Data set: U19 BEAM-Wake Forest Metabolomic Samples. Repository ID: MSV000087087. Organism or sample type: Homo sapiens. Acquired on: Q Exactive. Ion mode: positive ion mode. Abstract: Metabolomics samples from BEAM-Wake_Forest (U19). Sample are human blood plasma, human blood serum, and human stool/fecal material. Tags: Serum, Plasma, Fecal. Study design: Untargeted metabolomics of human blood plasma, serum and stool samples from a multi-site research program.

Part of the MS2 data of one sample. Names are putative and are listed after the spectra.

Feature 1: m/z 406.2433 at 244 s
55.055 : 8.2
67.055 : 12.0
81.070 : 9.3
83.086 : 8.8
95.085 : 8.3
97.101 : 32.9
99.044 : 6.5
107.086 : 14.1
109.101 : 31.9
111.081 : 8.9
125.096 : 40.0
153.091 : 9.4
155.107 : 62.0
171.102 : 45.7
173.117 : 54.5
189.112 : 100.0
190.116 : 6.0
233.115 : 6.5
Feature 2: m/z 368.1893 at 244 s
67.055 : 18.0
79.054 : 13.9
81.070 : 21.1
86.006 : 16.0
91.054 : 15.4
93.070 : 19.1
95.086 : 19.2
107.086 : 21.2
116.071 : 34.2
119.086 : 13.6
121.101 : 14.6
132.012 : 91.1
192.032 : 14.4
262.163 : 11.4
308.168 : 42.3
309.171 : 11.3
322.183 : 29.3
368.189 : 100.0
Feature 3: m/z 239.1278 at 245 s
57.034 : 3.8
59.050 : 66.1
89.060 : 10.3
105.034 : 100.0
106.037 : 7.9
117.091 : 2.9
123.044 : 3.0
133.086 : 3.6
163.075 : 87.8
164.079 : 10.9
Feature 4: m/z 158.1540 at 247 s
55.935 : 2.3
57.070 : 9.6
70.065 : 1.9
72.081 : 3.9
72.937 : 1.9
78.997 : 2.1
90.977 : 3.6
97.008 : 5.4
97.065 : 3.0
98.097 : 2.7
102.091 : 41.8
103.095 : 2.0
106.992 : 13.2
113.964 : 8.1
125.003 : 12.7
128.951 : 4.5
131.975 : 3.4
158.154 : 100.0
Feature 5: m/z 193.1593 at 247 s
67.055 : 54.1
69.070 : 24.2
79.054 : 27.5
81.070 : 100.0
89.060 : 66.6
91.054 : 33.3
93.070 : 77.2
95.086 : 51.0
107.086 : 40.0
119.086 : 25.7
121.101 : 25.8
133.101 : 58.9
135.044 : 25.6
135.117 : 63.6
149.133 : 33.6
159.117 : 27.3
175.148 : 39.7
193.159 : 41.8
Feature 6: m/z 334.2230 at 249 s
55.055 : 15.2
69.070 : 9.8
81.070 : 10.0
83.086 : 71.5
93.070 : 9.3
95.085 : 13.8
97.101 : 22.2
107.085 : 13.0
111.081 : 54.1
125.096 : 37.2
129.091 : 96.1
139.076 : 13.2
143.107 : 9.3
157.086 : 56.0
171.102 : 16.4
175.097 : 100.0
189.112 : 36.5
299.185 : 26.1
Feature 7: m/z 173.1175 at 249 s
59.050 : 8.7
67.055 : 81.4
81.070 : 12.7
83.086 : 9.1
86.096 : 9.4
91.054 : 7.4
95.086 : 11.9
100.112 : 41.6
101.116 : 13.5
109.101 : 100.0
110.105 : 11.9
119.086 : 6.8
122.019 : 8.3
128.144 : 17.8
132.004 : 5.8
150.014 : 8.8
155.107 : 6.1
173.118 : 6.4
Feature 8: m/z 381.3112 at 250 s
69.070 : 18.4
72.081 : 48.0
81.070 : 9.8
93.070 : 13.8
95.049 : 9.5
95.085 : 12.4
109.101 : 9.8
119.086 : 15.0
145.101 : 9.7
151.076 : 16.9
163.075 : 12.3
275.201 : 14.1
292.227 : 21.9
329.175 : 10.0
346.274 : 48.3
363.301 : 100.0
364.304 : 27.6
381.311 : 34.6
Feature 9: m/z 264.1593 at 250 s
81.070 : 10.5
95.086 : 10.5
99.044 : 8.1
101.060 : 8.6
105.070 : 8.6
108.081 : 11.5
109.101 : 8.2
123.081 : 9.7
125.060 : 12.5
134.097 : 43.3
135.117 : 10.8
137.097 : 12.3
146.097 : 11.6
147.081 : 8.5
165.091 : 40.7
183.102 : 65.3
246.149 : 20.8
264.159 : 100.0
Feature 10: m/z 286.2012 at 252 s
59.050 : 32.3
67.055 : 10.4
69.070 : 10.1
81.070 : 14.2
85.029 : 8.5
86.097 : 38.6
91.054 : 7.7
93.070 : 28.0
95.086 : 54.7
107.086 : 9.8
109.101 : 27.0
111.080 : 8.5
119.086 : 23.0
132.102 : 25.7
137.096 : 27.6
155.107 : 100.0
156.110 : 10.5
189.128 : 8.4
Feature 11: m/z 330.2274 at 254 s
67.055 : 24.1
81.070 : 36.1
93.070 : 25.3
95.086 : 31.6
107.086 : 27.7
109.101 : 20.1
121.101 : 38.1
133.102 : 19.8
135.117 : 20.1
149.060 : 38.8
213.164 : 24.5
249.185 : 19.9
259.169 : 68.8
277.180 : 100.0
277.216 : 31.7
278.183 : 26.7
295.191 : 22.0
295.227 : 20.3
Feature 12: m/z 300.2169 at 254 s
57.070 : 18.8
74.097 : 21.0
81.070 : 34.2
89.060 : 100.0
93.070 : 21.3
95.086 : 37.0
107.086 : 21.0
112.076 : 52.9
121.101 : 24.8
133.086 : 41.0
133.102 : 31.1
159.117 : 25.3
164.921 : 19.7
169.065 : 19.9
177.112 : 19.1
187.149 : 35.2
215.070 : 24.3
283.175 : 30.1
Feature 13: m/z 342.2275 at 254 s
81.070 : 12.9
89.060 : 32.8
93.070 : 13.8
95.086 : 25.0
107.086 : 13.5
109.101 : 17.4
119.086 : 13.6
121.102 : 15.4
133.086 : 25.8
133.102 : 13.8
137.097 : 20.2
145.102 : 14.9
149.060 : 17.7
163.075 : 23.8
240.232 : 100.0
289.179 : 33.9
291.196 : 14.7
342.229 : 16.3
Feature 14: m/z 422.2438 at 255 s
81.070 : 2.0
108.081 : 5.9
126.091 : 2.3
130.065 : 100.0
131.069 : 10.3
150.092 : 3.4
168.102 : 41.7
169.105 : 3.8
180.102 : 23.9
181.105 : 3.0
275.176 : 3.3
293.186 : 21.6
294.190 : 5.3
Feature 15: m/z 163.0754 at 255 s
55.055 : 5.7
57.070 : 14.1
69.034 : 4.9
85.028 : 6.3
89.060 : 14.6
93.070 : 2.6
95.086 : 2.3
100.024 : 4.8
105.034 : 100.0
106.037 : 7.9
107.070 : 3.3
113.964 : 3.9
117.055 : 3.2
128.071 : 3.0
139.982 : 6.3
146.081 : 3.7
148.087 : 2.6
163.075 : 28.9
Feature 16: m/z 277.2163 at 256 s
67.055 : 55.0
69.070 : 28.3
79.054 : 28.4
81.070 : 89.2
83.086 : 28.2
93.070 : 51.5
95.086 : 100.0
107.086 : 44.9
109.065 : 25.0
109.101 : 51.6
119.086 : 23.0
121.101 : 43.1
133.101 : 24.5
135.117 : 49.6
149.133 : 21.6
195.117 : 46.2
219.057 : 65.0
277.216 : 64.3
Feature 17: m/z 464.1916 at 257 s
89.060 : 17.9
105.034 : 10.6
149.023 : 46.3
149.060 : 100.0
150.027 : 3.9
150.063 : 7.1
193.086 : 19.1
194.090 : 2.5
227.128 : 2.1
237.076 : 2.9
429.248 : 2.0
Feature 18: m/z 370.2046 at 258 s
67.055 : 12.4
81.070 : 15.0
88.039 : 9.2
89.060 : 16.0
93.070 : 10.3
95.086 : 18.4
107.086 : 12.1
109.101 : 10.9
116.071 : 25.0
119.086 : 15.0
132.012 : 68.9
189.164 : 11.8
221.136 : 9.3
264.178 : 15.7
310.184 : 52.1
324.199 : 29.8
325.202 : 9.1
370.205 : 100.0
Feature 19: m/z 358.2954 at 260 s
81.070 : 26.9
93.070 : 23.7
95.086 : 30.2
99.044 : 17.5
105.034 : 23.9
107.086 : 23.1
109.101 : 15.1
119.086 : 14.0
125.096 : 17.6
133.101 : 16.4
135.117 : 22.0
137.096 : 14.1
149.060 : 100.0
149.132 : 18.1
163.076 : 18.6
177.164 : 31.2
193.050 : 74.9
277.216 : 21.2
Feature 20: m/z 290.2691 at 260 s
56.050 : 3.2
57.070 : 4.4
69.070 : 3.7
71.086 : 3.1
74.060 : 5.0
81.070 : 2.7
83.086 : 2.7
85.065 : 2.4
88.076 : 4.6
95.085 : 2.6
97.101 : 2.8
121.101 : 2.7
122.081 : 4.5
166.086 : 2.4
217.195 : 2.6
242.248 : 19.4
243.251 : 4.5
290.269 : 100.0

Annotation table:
1 (406.2433): Ion C19H36NO8+, likely [M+NH4]+ of C19H32O8; structure open. Likely class: Fatty Acyls.
Possible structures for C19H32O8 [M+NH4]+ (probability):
  9-(8-carboxyoctanoyloxymethoxy)-9-oxononanoic acid, O=C(O)CCCCCCCC(=O)OCOC(=O)CCCCCCCC(=O)O 0.20
  O=C(O)CCCCCCCC(=O)OC(CCCCCCCC(=O)O)C(=O)O (in silico) 0.03
  other 0.77
Peak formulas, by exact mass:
  m/z 55.055 C4H7+
  m/z 67.055 C5H7+
  m/z 81.070 C6H9+
  m/z 83.086 C6H11+
  m/z 95.085 C7H11+
  m/z 97.101 C7H13+
  m/z 99.044 C5H7O2+
  m/z 107.086 C8H11+
  m/z 109.101 C8H13+
  m/z 111.081 C7H11O+
  m/z 125.096 C8H13O+
  m/z 153.091 C9H13O2+
  m/z 155.107 C9H15O2+
  m/z 171.102 C9H15O3+
  m/z 173.117 C9H17O3+
  m/z 189.112 C9H17O4+
2 (368.1893): Ion C19H30NO4S+, likely [M+H]+ of C19H29NO4S; structure open.
Peak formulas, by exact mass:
  m/z 67.055 C5H7+
  m/z 79.054 C6H7+
  m/z 81.070 C6H9+
  m/z 86.006 C3H4NS+
  m/z 91.054 C7H7+
  m/z 93.070 C7H9+
  m/z 95.086 C7H11+
  m/z 107.086 C8H11+
  m/z 116.071 C5H10NO2+
  m/z 119.086 C9H11+
  m/z 121.101 C9H13+
  m/z 132.012 C4H6NO2S+
  m/z 192.032 C6H10NO4S+
  m/z 262.163 C16H24NS+
  m/z 308.168 C17H26NO2S+
  m/z 322.183 C18H28NO2S+
  m/z 368.189 precursor
3 (239.1278): Ion C13H19O4+, likely [M+H]+ of C13H18O4; structure open.
Possible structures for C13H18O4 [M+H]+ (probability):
  2-[2-(2-methoxyethoxy)ethoxy]-1-phenylethanone, COCCOCCOCC(=O)c1ccccc1 0.14
  1-(2-hydroxypropoxy)propan-2-yl benzoate, CC(O)COCC(C)OC(=O)c1ccccc1 0.09
  other 0.77
Peak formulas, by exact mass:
  m/z 59.050 C3H7O+
  m/z 89.060 C4H9O2+
  m/z 105.034 C7H5O+
  m/z 163.075 C10H11O2+
4 (158.1540): Ion formula C9H20NO+; adduct and structure open.
Peak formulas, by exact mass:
  m/z 57.070 C4H9+
  m/z 70.065 C4H8N+
  m/z 72.081 C4H10N+
  m/z 98.097 C6H12N+
  m/z 102.091 C5H12NO+
  m/z 158.154 precursor
5 (193.1593): Ion formula C13H21O+; adduct and structure open. Possibly formed in the source.
Peak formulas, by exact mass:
  m/z 67.055 C5H7+
  m/z 69.070 C5H9+
  m/z 79.054 C6H7+
  m/z 81.070 C6H9+
  m/z 91.054 C7H7+
  m/z 93.070 C7H9+
  m/z 95.086 C7H11+
  m/z 107.086 C8H11+
  m/z 119.086 C9H11+
  m/z 121.101 C9H13+
  m/z 133.101 C10H13+
  m/z 135.117 C10H15+
  m/z 149.133 C11H17+
  m/z 159.117 C12H15+
  m/z 175.148 C13H19+
  m/z 193.159 precursor
6 (334.2230): Ion C16H32NO6+, likely [M+NH4]+ of C16H28O6; structure open.
Peak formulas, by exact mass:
  m/z 55.055 C4H7+
  m/z 69.070 C5H9+
  m/z 81.070 C6H9+
  m/z 83.086 C6H11+
  m/z 93.070 C7H9+
  m/z 95.085 C7H11+
  m/z 97.101 C7H13+
  m/z 107.085 C8H11+
  m/z 111.081 C7H11O+
  m/z 125.096 C8H13O+
  m/z 129.091 C7H13O2+
  m/z 139.076 C8H11O2+
  m/z 143.107 C8H15O2+
  m/z 157.086 C8H13O3+
  m/z 171.102 C9H15O3+
  m/z 175.097 C8H15O4+
  m/z 189.112 C9H17O4+
  m/z 299.185 C16H27O5+
7 (173.1175): Ion C9H17O3+, likely [M+H]+ of C9H16O3; structure open.
Peak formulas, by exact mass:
  m/z 59.050 C3H7O+
  m/z 67.055 C5H7+
  m/z 81.070 C6H9+
  m/z 83.086 C6H11+
  m/z 91.054 C7H7+
  m/z 95.086 C7H11+
  m/z 109.101 C8H13+
  m/z 119.086 C9H11+
  m/z 155.107 C9H15O2+
  m/z 173.118 precursor
8 (381.3112): Ion C22H41N2O3+, likely [M+H]+ of C22H40N2O3; structure open.
Peak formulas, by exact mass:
  m/z 69.070 C5H9+
  m/z 72.081 C4H10N+
  m/z 81.070 C6H9+
  m/z 93.070 C7H9+
  m/z 95.049 C6H7O+
  m/z 95.085 C7H11+
  m/z 109.101 C8H13+
  m/z 119.086 C9H11+
  m/z 145.101 C11H13+
  m/z 151.076 C9H11O2+
  m/z 163.075 C10H11O2+
  m/z 292.227 C18H30NO2+
  m/z 346.274 C22H36NO2+
  m/z 363.301 C22H39N2O2+
  m/z 381.311 precursor
9 (264.1593): Ion formula C15H22NO3+; adduct and structure open.
Peak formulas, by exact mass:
  m/z 81.070 C6H9+
  m/z 95.086 C7H11+
  m/z 99.044 C5H7O2+
  m/z 101.060 C5H9O2+
  m/z 105.070 C8H9+
  m/z 108.081 C7H10N+
  m/z 109.101 C8H13+
  m/z 123.081 C8H11O+
  m/z 125.060 C7H9O2+
  m/z 134.097 C9H12N+
  m/z 135.117 C10H15+
  m/z 137.097 C9H13O+
  m/z 146.097 C10H12N+
  m/z 147.081 C10H11O+
  m/z 165.091 C10H13O2+
  m/z 183.102 C10H15O3+
  m/z 246.149 C15H20NO2+
  m/z 264.159 precursor
10 (286.2012): Ion formula C15H28NO4+; adduct and structure open.
Peak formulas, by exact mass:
  m/z 59.050 C3H7O+
  m/z 67.055 C5H7+
  m/z 69.070 C5H9+
  m/z 81.070 C6H9+
  m/z 85.029 C4H5O2+
  m/z 86.097 C5H12N+
  m/z 91.054 C7H7+
  m/z 93.070 C7H9+
  m/z 95.086 C7H11+
  m/z 107.086 C8H11+
  m/z 109.101 C8H13+
  m/z 111.080 C7H11O+
  m/z 119.086 C9H11+
  m/z 132.102 C6H14NO2+
  m/z 137.096 C9H13O+
  m/z 155.107 C9H15O2+
  m/z 189.128 C13H17O+
11 (330.2274): Ion C17H32NO5+, likely [M+NH4]+ of C17H28O5; structure open.
Peak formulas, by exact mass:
  m/z 67.055 C5H7+
  m/z 81.070 C6H9+
  m/z 93.070 C7H9+
  m/z 95.086 C7H11+
  m/z 107.086 C8H11+
  m/z 109.101 C8H13+
  m/z 121.101 C9H13+
  m/z 133.102 C10H13+
  m/z 135.117 C10H15+
  m/z 149.060 C9H9O2+
  m/z 213.164 C16H21+
  m/z 249.185 C16H25O2+
  m/z 259.169 C17H23O2+
  m/z 277.180 C17H25O3+
  m/z 295.191 C17H27O4+
12 (300.2169): Ion formula C16H30NO4+; adduct and structure open.
Peak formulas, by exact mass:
  m/z 57.070 C4H9+
  m/z 81.070 C6H9+
  m/z 93.070 C7H9+
  m/z 95.086 C7H11+
  m/z 107.086 C8H11+
  m/z 121.101 C9H13+
  m/z 133.102 C10H13+
  m/z 159.117 C12H15+
  m/z 187.149 C14H19+
13 (342.2275): Ion formula C18H32NO5+; adduct and structure open.
Peak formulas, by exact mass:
  m/z 81.070 C6H9+
  m/z 93.070 C7H9+
  m/z 95.086 C7H11+
  m/z 107.086 C8H11+
  m/z 109.101 C8H13+
  m/z 119.086 C9H11+
  m/z 121.102 C9H13+
  m/z 133.102 C10H13+
  m/z 137.097 C9H13O+
  m/z 145.102 C11H13+
  m/z 149.060 C9H9O2+
  m/z 163.075 C10H11O2+
  m/z 240.232 C15H30NO+
  m/z 289.179 C18H25O3+
  m/z 342.229 precursor
14 (422.2438): Ion C25H32N3O3+, likely [M+H]+ of C25H31N3O3; structure open.
Peak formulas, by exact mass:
  m/z 108.081 C7H10N+
  m/z 130.065 C9H8N+
  m/z 168.102 C9H14NO2+
  m/z 180.102 C10H14NO2+
  m/z 293.186 C16H25N2O3+
15 (163.0754): Ion formula C10H11O2+; adduct and structure open.
Peak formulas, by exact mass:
  m/z 55.055 C4H7+
  m/z 69.034 C4H5O+
  m/z 85.028 C4H5O2+
  m/z 105.034 C7H5O+
  m/z 163.075 precursor
16 (277.2163): Ion formula C18H29O2+; adduct and structure open. Likely class: Fatty Acyls.
Peak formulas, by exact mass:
  m/z 67.055 C5H7+
  m/z 69.070 C5H9+
  m/z 79.054 C6H7+
  m/z 81.070 C6H9+
  m/z 83.086 C6H11+
  m/z 93.070 C7H9+
  m/z 95.086 C7H11+
  m/z 107.086 C8H11+
  m/z 109.065 C7H9O+
  m/z 109.101 C8H13+
  m/z 119.086 C9H11+
  m/z 121.101 C9H13+
  m/z 133.101 C10H13+
  m/z 135.117 C10H15+
  m/z 149.133 C11H17+
  m/z 277.216 precursor
17 (464.1916): Ion C23H30NO9+, likely [M+NH4]+ of C23H26O9; structure open. Likely class: Benzene and substituted derivatives.
Possible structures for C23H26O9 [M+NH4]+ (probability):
  O=C(OCCOCCOC(=O)c1ccccc1C(=O)OCCOCCO)c1ccccc1 (in silico) 0.23
  other 0.77
Peak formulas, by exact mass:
  m/z 89.060 C4H9O2+
  m/z 105.034 C7H5O+
  m/z 149.023 C8H5O3+
  m/z 149.060 C9H9O2+
  m/z 193.086 C11H13O3+
18 (370.2046): Ion C19H32NO4S+, likely [M+H]+ of C19H31NO4S; structure open. Likely class: Carboxylic acids and derivatives.
Peak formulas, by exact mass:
  m/z 67.055 C5H7+
  m/z 81.070 C6H9+
  m/z 88.039 C3H6NO2+
  m/z 93.070 C7H9+
  m/z 95.086 C7H11+
  m/z 107.086 C8H11+
  m/z 109.101 C8H13+
  m/z 116.071 C5H10NO2+
  m/z 119.086 C9H11+
  m/z 132.012 C4H6NO2S+
  m/z 189.164 C14H21+
  m/z 264.178 C16H26NS+
  m/z 310.184 C17H28NO2S+
  m/z 324.199 C18H30NO2S+
  m/z 370.205 precursor
19 (358.2954): Ion formula C20H40NO4+; adduct and structure open. Another ion of the same compound would help confirm this.
Peak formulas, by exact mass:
  m/z 81.070 C6H9+
  m/z 93.070 C7H9+
  m/z 95.086 C7H11+
  m/z 99.044 C5H7O2+
  m/z 105.034 C7H5O+
  m/z 107.086 C8H11+
  m/z 109.101 C8H13+
  m/z 119.086 C9H11+
  m/z 125.096 C8H13O+
  m/z 133.101 C10H13+
  m/z 135.117 C10H15+
  m/z 137.096 C9H13O+
  m/z 149.060 C9H9O2+
  m/z 149.132 C11H17+
  m/z 163.076 C10H11O2+
  m/z 177.164 C13H21+
  m/z 277.216 C18H29O2+
20 (290.2691): Ion formula probably C16H36NO3+.
Peak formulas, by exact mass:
  m/z 56.050 C3H6N+
  m/z 57.070 C4H9+
  m/z 69.070 C5H9+
  m/z 71.086 C5H11+
  m/z 74.060 C3H8NO+
  m/z 81.070 C6H9+
  m/z 83.086 C6H11+
  m/z 85.065 C5H9O+
  m/z 88.076 C4H10NO+
  m/z 95.085 C7H11+
  m/z 97.101 C7H13+
  m/z 121.101 C9H13+
  m/z 122.081 C4H12NO3+
  m/z 242.248 C15H32NO+
  m/z 290.269 precursor
